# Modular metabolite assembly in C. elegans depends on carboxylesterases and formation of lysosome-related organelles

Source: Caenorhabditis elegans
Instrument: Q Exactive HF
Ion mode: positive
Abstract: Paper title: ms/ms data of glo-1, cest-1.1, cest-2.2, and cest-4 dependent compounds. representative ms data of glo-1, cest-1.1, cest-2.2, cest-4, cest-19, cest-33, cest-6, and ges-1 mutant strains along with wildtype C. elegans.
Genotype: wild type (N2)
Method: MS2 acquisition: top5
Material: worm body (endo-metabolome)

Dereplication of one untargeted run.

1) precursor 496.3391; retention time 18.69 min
57.071 6 "C4H9+"; 62.061 20 "C2H8NO+"; 71.086 5 "C5H11+"; 81.070 4 "C6H9+"; 95.086 5 "C7H11+"; 97.102 4; 109.101 4; 155.010 7 "C3H8O5P+"; 324.326 12; 355.321 100
Annotation?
Level 3: LPE 19:0 | C24H50NO7P | [M+H]+.

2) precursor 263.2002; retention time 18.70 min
67.055 57 "C5H7+"; 81.071 100 "C6H9+"; 95.086 100 "C7H11+"; 109.102 75 "C8H13+"; 121.101 38 "C9H13+"; 123.117 35 "C9H15+"; 133.101 29 "C10H13+"; 147.117 30 "C11H15+"; 189.164 31 "C14H21+ loss of C3H6O2"; 245.226 59
Identity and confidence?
Ion formula C17H27O2+; adduct and structure open. Likely class: Fatty Acyls. (p = 1.00)

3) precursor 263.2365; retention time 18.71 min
67.055 52 "C5H7+"; 81.070 88 "C6H9+"; 83.086 25 "C6H11+"; 95.086 100 "C7H11+"; 109.102 71 "C8H13+"; 121.101 37 "C9H13+"; 123.117 30 "C9H15+"; 189.164 26 "C14H21+ loss of C4H10O"; 245.226 59 "C18H29+ loss of H2O"; 263.237 88 "C18H31O+ precursor"
Identity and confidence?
Ion formula C18H31O+; adduct and structure open. Likely class: Fatty Acyls. (p = 1.00)

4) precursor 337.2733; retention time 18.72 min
57.034 32 "C3H5O+"; 67.055 54 "C5H7+"; 69.071 53 "C5H9+"; 81.070 92 "C6H9+"; 83.086 46 "C6H11+"; 95.086 100 "C7H11+"; 109.102 72 "C8H13+"; 123.117 39 "C9H15+"; 263.237 39 "C18H31O+ loss of C3H6O2"; 337.274 68 "C21H37O3+ precursor"
What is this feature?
Ion formula C21H37O3+; adduct and structure open. (p = 1.00)

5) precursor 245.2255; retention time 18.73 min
81.070 15 "C6H9+"; 95.086 18 "C7H11+"; 119.086 14 "C9H11+"; 121.101 27 "C9H13+"; 133.101 27 "C10H13+"; 147.117 23 "C11H15+ loss of C7H14"; 161.132 36 "C12H17+ loss of C6H12"; 163.148 21 "C12H19+ loss of C6H10"; 175.148 23 "C13H19+ loss of C5H10"; 245.226 100 "C18H29+ precursor"
What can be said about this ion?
Ion formula C18H29+; adduct and structure open. (p = 1.00) Co-elutes with 3, which gives this ion as a fragment: possibly formed in the source.

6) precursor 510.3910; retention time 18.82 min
60.081 3 "C3H10N+"; 86.097 11 "C5H12N+"; 104.107 100 "C5H14NO+"; 125.000 5 "C2H6O4P+"; 184.073 23 "C5H15NO4P+"; 510.393 4 "C26H57NO6P+ precursor"
Identity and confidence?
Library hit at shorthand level: LPC O-18:0 | C26H56NO6P | [M+H]+. The spectrum gives chain length, not branching or attachment site. Class: ether lysophosphatidylcholine.

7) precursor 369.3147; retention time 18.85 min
81.070 31 "C6H9+"; 95.086 39 "C7H11+"; 109.102 26 "C8H13+"; 163.112 34 "C11H15O+"; 215.143 29 "C15H19O+"; 257.190 31 "C18H25O+"; 299.273 24; 311.274 34 "C23H35+ loss of C3H6O"; 351.304 36; 369.315 100 "C26H41O+ precursor"
Best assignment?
Ion formula C26H41O+; adduct and structure open. (p = 1.00)

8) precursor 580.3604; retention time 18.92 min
57.071 32 "C4H9+"; 71.050 76 "C4H7O+"; 71.086 33 "C5H11+"; 81.071 19 "C6H9+"; 95.086 27 "C7H11+"; 97.102 20 "C7H13+"; 99.044 82 "C5H7O2+"; 184.073 22 "C5H15NO4P+"; 395.315 24; 439.342 100 "C26H47O5+"
Annotation?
Ion formula C28H55NO9P+; adduct and structure open. Likely class: Glycerophospholipids. (p = 1.00)

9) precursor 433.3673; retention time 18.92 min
81.070 16 "C6H9+"; 95.086 26 "C7H11+"; 107.086 25 "C8H11+"; 109.102 19 "C8H13+"; 121.101 33 "C9H13+"; 161.132 14 "C12H17+"; 184.073 23; 219.211 100 "C16H27+"; 379.337 23 "C28H43+ loss of 3 H2O"; 397.347 97 "C28H45O+ loss of 2 H2O"
What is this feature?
Ion formula C28H49O3+; adduct and structure open. (p = 0.99)

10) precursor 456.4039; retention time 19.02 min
60.082 12 "C3H10N+"; 85.029 100 "C4H5O2+"; 397.332 4 "C24H45O4+ loss of C3H9N"; 456.405 18 "C27H54NO4+ precursor"
Annotation?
[M+H]+ of CAR 20:0, C27H53NO4 (rule-based lipid annotation).

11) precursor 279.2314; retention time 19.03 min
57.071 26 "C4H9+"; 67.055 38 "C5H7+"; 69.071 24 "C5H9+"; 81.070 80 "C6H9+"; 83.086 22 "C6H11+"; 95.086 100 "C7H11+"; 109.102 62 "C8H13+"; 123.117 27 "C9H15+"; 125.060 41 "C7H9O2+"; 279.232 31 "C18H31O2+ precursor"
Which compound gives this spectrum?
Ion formula C18H31O2+; adduct and structure open. (p = 1.00)

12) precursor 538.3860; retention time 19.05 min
60.081 3; 86.097 13 "C5H12N+"; 104.107 75 "C5H14NO+"; 184.073 100 "C5H15NO4P+"
Which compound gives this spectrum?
LPC 19:0, C27H56NO7P, [M+H]+; lysophosphatidylcholine by its class-specific fragments.

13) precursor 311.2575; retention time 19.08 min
67.055 49 "C5H7+"; 69.071 22 "C5H9+"; 81.070 90 "C6H9+"; 95.086 100 "C7H11+"; 109.102 84 "C8H13+"; 121.101 24 "C9H13+"; 123.117 37 "C9H15+"; 125.096 27 "C8H13O+"; 135.117 25 "C10H15+"; 279.231 35
Identity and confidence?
Ion formula C19H35O3+; adduct and structure open. (p = 1.00)

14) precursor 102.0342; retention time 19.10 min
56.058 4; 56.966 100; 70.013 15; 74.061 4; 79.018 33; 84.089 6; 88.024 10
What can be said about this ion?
No annotation.

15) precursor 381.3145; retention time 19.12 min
83.086 23 "C6H11+"; 209.133 43 "C16H17+"; 211.148 22 "C16H19+"; 215.144 25 "C15H19O+"; 227.143 79 "C16H19O+"; 241.160 24 "C17H21O+"; 251.179 33; 255.174 22 "C18H23O+"; 363.305 83 "C27H39+ loss of H2O"; 381.315 100 "C27H41O+ precursor"
Best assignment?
Ion formula C27H41O+; adduct and structure open. Likely class: Steroids and steroid derivatives. (p = 1.00)

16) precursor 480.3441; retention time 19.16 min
69.071 8; 81.070 9 "C6H9+"; 83.086 8 "C6H11+"; 84.081 12 "C5H10N+"; 95.086 10 "C7H11+"; 109.102 7 "C8H13+"; 184.073 12; 308.331 100 "C21H42N+"; 326.342 31 "C21H44NO+"; 339.290 41
Annotation?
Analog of LPE O-18:2; mass difference +16.0313, +CH4. Formula C24H50NO6P, [M+H]+. The scaffold is a hypothesis.

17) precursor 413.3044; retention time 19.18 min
71.086 19 "C5H11+"; 81.070 26 "C6H9+"; 93.070 25 "C7H9+"; 95.086 28 "C7H11+"; 107.086 22 "C8H11+"; 133.101 19 "C10H13+"; 145.101 19 "C11H13+"; 184.073 22; 385.311 21 "C26H41O2+ loss of CO"; 413.305 100 "C27H41O3+ precursor"
Best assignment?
The ion is best explained as C27H41O3+.

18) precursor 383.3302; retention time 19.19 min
157.101 29 "C12H13+"; 159.117 28 "C12H15+"; 185.132 27 "C14H17+"; 199.148 38 "C15H19+"; 211.148 46 "C16H19+"; 213.164 33 "C16H21+"; 225.164 34 "C17H21+"; 239.179 31 "C18H23+"; 365.320 100 "C27H41+ loss of H2O"; 383.330 49 "C27H43O+ precursor"
Annotation?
Ion formula C27H43O+; adduct and structure open. Likely class: Steroids and steroid derivatives. (p = 1.00).
Ranked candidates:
  CC(C)CCCC(C)C1CC=C2C3=C(CCC21C)C1(C)CCC(O)CC1=CC3 as [M+H]+ 0.08
  CC(C)CCCC(C)C1CCC2C3C(O)C=C4CC(O)CCC4(C)C3CC(O)C12C as [M+H-2H2O]+ 0.06
  other 0.86

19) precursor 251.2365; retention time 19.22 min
69.071 90 "C5H9+"; 81.070 75 "C6H9+"; 83.086 100 "C6H11+"; 95.086 88 "C7H11+"; 97.102 100 "C7H13+"; 121.101 82 "C9H13+"; 135.117 89 "C10H15+"; 149.133 47 "C11H17+"; 233.226 79 "C17H29+ loss of H2O"; 251.237 77 "C17H31O+ precursor"
Which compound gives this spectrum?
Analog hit: FA 18:1 | [M+H-H2O]+ | delta -14.0157 | -CH2. Ion formula C17H31O+.

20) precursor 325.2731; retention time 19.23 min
55.055 48 "C4H7+"; 57.034 44 "C3H5O+"; 67.055 47 "C5H7+"; 69.071 100 "C5H9+"; 81.070 76 "C6H9+"; 83.086 88 "C6H11+"; 95.086 75 "C7H11+"; 97.102 74 "C7H13+"; 135.117 42 "C10H15+"; 325.274 67 "C20H37O3+ precursor"
Which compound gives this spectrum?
Ion formula C20H37O3+; adduct and structure open. Likely class: Glycerolipids. (p = 1.00)
